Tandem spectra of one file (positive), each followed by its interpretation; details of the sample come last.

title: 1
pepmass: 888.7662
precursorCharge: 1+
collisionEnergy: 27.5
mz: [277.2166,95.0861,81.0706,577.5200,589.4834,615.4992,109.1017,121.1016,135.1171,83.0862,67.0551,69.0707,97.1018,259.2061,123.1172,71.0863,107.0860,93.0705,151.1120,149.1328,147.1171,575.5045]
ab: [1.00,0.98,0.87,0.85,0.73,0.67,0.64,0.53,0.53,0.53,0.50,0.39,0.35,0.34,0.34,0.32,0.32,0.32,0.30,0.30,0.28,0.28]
annotation: ["C18H29O2+","C7H11+","C6H9+","C37H69O4+","C37H65O5+","C39H67O5+","C8H13+",null,null,"C6H11+","C5H7+","C5H9+","C7H13+","C18H27O+",null,"C5H11+","C8H11+","C7H9+","C10H15O+",null,"C11H15+","C37H67O4+"]
Result: Ion formula C55H102NO7+; adduct and structure open. Likely class: Glycerolipids. Confidence 0.92. RT = 17.0 min

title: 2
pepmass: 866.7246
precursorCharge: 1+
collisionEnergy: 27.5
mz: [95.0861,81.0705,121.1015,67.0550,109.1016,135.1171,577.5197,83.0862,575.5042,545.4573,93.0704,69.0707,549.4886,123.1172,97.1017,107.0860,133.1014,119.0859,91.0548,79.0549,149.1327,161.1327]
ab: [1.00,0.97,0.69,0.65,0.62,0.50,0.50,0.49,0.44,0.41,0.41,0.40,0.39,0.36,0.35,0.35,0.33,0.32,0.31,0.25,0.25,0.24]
annotation: ["C7H11+","C6H9+",null,"C5H7+","C8H13+",null,"C37H69O4+","C6H11+","C37H67O4+","C35H61O4+","C7H9+","C5H9+","C35H65O4+",null,"C7H13+","C8H11+","C10H13+","C9H11+","C7H7+","C6H7+",null,"C12H17+"]
Result: Likely formula C55H92O6 ([M+NH4]+, ion C55H96NO6+). Likely class: Glycerolipids. Confidence 0.94. RT = 17.1 min

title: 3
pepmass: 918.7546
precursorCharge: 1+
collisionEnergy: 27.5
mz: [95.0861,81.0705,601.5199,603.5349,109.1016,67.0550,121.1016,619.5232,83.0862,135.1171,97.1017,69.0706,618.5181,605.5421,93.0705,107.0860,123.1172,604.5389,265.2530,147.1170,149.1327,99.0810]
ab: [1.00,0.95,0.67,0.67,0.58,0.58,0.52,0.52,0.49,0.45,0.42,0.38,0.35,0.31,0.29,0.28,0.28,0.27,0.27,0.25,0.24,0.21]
annotation: ["C7H11+","C6H9+","C39H69O4+",null,"C8H13+","C5H7+",null,null,"C6H11+",null,"C7H13+","C5H9+",null,"C38H71NO4+•","C7H9+","C8H11+",null,null,"C18H33O+","C11H15+",null,"C6H11O+"]
Result: Ion formula C59H100NO6+; adduct and structure open. Likely class: Glycerolipids. Confidence 0.98. RT = 17.2 min

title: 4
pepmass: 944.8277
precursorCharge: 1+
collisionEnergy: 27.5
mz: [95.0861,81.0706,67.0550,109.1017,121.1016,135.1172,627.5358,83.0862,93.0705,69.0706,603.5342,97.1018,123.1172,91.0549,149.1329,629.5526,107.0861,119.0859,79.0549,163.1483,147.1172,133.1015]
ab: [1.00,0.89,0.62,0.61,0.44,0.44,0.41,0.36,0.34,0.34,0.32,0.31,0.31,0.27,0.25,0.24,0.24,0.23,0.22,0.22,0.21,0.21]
annotation: ["C7H11+","C6H9+","C5H7+","C8H13+",null,null,"C41H71O4+","C6H11+","C7H9+","C5H9+",null,"C7H13+",null,"C7H7+",null,"C41H73O4+","C8H11+","C9H11+","C6H7+","C12H19+","C11H15+","C10H13+"]
Result: Formula only (level 4): C59H106O7, [M+NH4]+. RT = 17.2 min

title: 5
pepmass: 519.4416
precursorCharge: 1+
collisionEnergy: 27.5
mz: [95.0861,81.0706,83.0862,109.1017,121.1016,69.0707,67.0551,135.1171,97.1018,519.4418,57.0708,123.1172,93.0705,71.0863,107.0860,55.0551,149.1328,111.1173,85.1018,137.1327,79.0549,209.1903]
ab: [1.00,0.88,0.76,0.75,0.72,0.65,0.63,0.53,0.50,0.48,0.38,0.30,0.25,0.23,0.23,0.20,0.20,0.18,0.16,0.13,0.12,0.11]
annotation: ["C7H11+","C6H9+","C6H11+","C8H13+",null,"C5H9+","C5H7+",null,"C7H13+","precursor","C4H9+",null,"C7H9+","C5H11+","C8H11+","C4H7+",null,"C8H15+","C6H13+",null,"C6H7+","C14H25O+"]
Result: Ion formula C33H59O4+; adduct and structure open. Likely class: Glycerolipids. Confidence 0.93. RT = 17.3 min

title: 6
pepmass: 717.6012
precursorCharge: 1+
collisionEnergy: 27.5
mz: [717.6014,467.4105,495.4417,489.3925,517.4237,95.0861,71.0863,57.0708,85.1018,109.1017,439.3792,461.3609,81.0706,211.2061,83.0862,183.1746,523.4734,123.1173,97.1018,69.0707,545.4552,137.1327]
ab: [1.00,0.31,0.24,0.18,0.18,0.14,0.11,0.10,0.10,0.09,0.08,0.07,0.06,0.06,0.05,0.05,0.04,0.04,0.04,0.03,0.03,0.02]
annotation: ["precursor",null,null,"C29H54NaO4+","C31H58NaO4+","C7H11+","C5H11+","C4H9+","C6H13+","C8H13+",null,"C27H50NaO4+","C6H9+","C14H27O+","C6H11+","C12H23O+",null,null,"C7H13+","C5H9+","C33H62NaO4+",null]
Result: Likely formula C43H82O6 ([M+Na]+, ion C43H82NaO6+). Likely class: Glycerolipids. Confidence 0.96. RT = 17.4 min

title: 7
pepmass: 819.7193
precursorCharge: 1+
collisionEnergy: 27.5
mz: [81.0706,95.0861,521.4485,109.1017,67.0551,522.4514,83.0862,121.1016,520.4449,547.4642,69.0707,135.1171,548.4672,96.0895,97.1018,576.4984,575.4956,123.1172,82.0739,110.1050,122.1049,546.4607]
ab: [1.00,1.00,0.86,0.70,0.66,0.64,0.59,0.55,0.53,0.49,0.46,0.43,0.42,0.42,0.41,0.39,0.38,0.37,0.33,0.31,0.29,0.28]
annotation: ["C6H9+","C7H11+",null,"C8H13+","C5H7+",null,"C6H11+",null,null,null,"C5H9+",null,null,null,"C7H13+",null,null,null,null,null,null,null]
Result: Ion formula C50H95N2O6+; adduct and structure open. Another ion of the same compound would help confirm this. Confidence 0.97. RT = 17.4 min

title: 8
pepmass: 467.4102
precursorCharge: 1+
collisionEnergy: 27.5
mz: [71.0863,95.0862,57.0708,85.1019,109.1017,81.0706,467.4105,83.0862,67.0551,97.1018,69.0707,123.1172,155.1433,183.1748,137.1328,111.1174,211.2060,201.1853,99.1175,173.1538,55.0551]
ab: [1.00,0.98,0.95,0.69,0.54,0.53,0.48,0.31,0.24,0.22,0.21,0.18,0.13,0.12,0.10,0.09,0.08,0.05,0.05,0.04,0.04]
annotation: ["C5H11+","C7H11+","C4H9+","C6H13+","C8H13+","C6H9+","precursor","C6H11+","C5H7+","C7H13+","C5H9+",null,"C10H19O+","C12H23O+",null,"C8H15+","C14H27O+","C12H25O2+","C7H15+","C10H21O2+","C4H7+"]
Result: Ion formula C29H55O4+; adduct and structure open. Likely class: Glycerolipids. Possibly formed in the source. Confidence 1.00. Co-elutes with scan 6, which gives this ion as a fragment: possibly formed in the source. RT = 17.4 min

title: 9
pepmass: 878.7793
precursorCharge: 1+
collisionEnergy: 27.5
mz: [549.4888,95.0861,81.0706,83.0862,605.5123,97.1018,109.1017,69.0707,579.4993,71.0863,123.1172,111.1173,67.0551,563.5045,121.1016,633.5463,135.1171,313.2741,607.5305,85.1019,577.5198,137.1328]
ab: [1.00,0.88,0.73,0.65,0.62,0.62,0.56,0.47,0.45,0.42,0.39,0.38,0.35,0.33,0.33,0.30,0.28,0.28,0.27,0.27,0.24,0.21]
annotation: ["C35H65O4+","C7H11+","C6H9+","C6H11+",null,"C7H13+","C8H13+","C5H9+","C36H67O5+","C5H11+",null,"C8H15+","C5H7+","C36H67O4+",null,"C40H73O5+",null,"C19H37O3+","C38H71O5+","C6H13+","C37H69O4+",null]
Result: Formula only (level 4): C54H100O7, [M+NH4]+. RT = 17.4 min

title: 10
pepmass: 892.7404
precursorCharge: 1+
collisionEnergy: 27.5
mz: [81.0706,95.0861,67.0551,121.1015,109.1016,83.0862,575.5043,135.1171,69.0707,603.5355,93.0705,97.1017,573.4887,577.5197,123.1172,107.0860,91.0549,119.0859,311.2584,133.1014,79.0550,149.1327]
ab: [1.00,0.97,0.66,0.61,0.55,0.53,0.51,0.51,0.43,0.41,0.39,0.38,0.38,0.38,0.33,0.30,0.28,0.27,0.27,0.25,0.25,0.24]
annotation: ["C6H9+","C7H11+","C5H7+",null,"C8H13+","C6H11+","C37H67O4+",null,"C5H9+","C39H71O4+","C7H9+","C7H13+","C37H65O4+",null,null,"C8H11+","C7H7+","C9H11+",null,"C10H13+","C6H7+",null]
Result: Likely formula C57H94O6 ([M+NH4]+, ion C57H98NO6+). Likely class: Glycerolipids. Confidence 0.96. RT = 17.5 min

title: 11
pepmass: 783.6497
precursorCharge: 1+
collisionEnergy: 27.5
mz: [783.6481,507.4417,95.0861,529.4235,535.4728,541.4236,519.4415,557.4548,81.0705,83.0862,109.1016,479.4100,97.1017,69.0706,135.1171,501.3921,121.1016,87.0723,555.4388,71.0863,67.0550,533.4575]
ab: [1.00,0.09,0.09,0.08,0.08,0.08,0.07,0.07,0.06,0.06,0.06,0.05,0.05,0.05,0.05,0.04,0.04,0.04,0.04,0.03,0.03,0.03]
annotation: ["precursor",null,"C7H11+","C32H58NaO4+",null,"C33H58NaO4+",null,"C34H62NaO4+","C6H9+","C6H11+","C8H13+",null,"C7H13+","C5H9+",null,"C30H54NaO4+",null,null,null,"C5H11+","C5H7+",null]
Result: Likely formula C48H88O6 ([M+Na]+, ion C48H88NaO6+). Likely class: Glycerolipids. Confidence 0.97. RT = 17.9 min

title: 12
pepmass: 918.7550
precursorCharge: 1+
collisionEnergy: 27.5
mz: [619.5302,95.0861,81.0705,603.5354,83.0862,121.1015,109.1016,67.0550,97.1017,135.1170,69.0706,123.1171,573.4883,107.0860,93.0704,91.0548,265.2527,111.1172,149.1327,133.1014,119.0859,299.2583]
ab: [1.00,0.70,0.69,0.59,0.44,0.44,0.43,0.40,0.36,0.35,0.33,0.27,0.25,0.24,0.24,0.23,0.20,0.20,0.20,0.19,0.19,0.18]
annotation: [null,"C7H11+","C6H9+","C39H71O4+","C6H11+",null,"C8H13+","C5H7+","C7H13+",null,"C5H9+",null,null,"C8H11+","C7H9+","C7H7+",null,"C8H15+",null,"C10H13+","C9H11+",null]
Result: Lipid: TG 56:9 (C59H96O6, [M+NH4]+). RT = 17.9 min

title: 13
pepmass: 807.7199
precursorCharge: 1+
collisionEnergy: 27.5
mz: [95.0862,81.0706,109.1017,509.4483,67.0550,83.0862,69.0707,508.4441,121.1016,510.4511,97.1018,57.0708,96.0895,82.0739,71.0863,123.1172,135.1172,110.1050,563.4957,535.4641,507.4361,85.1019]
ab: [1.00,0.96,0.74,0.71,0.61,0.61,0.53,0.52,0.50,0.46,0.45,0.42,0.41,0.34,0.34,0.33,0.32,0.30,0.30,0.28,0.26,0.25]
annotation: ["C7H11+","C6H9+","C8H13+",null,"C5H7+","C6H11+","C5H9+",null,null,null,"C7H13+","C4H9+",null,null,"C5H11+",null,null,null,null,null,null,"C6H13+"]
Result: Ion formula C49H95N2O6+; adduct and structure open. Another ion of the same compound would help confirm this. Confidence 0.96. RT = 17.9 min

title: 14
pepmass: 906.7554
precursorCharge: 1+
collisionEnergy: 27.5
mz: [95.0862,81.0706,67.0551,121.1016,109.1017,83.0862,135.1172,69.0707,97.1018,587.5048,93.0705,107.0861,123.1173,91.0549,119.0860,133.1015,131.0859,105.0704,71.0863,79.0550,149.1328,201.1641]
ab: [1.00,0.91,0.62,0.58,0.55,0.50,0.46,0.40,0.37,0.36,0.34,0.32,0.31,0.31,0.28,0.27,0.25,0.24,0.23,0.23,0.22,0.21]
annotation: ["C7H11+","C6H9+","C5H7+",null,"C8H13+","C6H11+",null,"C5H9+","C7H13+","C38H67O4+","C7H9+","C8H11+",null,"C7H7+","C9H11+","C10H13+","C10H11+","C8H9+","C5H11+","C6H7+",null,"C15H21+"]
Result: Likely formula C58H96O6 ([M+NH4]+, ion C58H100NO6+). Likely class: Glycerolipids. Confidence 0.98. RT = 18.0 min

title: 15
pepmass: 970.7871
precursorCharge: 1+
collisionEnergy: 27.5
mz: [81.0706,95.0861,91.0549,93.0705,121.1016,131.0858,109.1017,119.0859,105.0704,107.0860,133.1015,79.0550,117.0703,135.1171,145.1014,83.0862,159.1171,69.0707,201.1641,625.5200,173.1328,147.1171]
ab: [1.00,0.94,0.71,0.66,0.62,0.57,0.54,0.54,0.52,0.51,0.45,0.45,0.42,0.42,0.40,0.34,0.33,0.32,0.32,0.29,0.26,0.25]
annotation: ["C6H9+","C7H11+","C7H7+","C7H9+",null,"C10H11+","C8H13+","C9H11+","C8H9+","C8H11+","C10H13+","C6H7+","C9H9+",null,"C11H13+","C6H11+","C12H15+","C5H9+","C15H21+","C41H69O4+","C13H17+","C11H15+"]
Result: Tentative composition C63H104NO6+. RT = 18.1 min

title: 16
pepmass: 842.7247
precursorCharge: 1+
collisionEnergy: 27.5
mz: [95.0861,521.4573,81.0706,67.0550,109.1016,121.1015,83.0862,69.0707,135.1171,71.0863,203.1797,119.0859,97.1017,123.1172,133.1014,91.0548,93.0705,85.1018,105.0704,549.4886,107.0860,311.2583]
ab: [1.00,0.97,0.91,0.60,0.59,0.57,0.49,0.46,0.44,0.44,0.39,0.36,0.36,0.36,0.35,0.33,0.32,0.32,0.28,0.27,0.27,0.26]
annotation: ["C7H11+","C33H61O4+","C6H9+","C5H7+","C8H13+",null,"C6H11+","C5H9+",null,"C5H11+","C15H23+","C9H11+","C7H13+",null,"C10H13+","C7H7+","C7H9+","C6H13+","C8H9+","C35H65O4+","C8H11+",null]
Result: Tentative composition C53H96NO6+. RT = 18.1 min

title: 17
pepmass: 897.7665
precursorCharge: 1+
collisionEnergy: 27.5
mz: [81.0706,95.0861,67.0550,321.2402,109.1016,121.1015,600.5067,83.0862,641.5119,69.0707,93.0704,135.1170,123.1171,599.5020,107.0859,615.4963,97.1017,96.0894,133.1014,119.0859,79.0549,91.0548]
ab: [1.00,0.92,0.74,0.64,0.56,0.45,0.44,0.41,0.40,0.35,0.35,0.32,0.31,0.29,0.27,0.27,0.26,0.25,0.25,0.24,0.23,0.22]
annotation: ["C6H9+","C7H11+","C5H7+","C15H33N2O5+","C8H13+",null,null,"C6H11+",null,"C5H9+","C7H9+",null,null,"C34H67N2O6+","C8H11+",null,"C7H13+",null,"C10H13+","C9H11+","C6H7+","C7H7+"]
Result: Ion formula C56H101N2O6+; adduct and structure open. Another ion of the same compound would help confirm this. Confidence 0.98. RT = 18.2 min

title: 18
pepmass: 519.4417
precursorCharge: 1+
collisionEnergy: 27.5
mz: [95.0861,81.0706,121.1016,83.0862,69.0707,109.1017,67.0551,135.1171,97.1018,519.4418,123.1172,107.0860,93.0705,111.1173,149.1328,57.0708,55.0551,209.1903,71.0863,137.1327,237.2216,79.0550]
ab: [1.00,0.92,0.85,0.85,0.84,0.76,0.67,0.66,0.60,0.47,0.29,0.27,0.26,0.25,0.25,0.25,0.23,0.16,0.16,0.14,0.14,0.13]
annotation: ["C7H11+","C6H9+",null,"C6H11+","C5H9+","C8H13+","C5H7+",null,"C7H13+","precursor",null,"C8H11+","C7H9+","C8H15+",null,"C4H9+","C4H7+","C14H25O+","C5H11+",null,"C16H29O+","C6H7+"]
Result: Ion formula C33H59O4+; adduct and structure open. Likely class: Glycerolipids. Confidence 0.93. RT = 18.3 min

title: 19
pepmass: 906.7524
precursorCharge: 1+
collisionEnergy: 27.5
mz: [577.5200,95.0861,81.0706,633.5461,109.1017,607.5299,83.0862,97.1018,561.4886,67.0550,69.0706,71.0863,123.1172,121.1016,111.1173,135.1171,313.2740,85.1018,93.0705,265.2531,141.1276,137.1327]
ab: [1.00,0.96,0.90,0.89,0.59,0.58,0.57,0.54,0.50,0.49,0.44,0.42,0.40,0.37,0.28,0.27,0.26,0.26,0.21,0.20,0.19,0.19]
annotation: ["C37H69O4+","C7H11+","C6H9+","C40H73O5+","C8H13+",null,"C6H11+","C7H13+","C36H65O4+","C5H7+","C5H9+","C5H11+",null,null,"C8H15+",null,null,"C6H13+","C7H9+","C18H33O+","C9H17O+",null]
Result: Tentative composition C58H100NO6+. RT = 18.4 min

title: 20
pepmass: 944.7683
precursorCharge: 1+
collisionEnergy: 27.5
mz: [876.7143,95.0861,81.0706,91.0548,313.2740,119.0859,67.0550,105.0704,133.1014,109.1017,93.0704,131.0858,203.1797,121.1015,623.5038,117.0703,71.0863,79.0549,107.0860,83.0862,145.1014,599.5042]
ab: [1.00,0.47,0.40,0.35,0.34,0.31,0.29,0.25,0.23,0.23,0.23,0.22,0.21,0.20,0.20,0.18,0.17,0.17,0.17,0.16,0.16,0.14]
annotation: ["C56H94NO6+","C7H11+","C6H9+","C7H7+",null,"C9H11+","C5H7+","C8H9+","C10H13+","C8H13+","C7H9+","C10H11+","C15H23+",null,null,"C9H9+","C5H11+","C6H7+","C8H11+","C6H11+","C11H13+","C39H67O4+"]
Result: Ion formula C61H102NO6+; adduct and structure open. Likely class: Glycerolipids. Confidence 1.00. RT = 18.6 min

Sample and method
Organism or sample type: Homo sapiens
MS platform: Thermo Q Exactive Orbitrap
Study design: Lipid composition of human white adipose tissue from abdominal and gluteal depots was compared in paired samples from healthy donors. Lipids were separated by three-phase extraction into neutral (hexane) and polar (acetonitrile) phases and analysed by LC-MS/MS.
Sample: clinical group: healthy; extract: hexane phase (neutral lipids); material: adipose tissue; sample source: Gluteal WAT; chromatography: Reversed phase; Thermo Accucore C18 (150 x 2.1mm,2.6um)
Dataset: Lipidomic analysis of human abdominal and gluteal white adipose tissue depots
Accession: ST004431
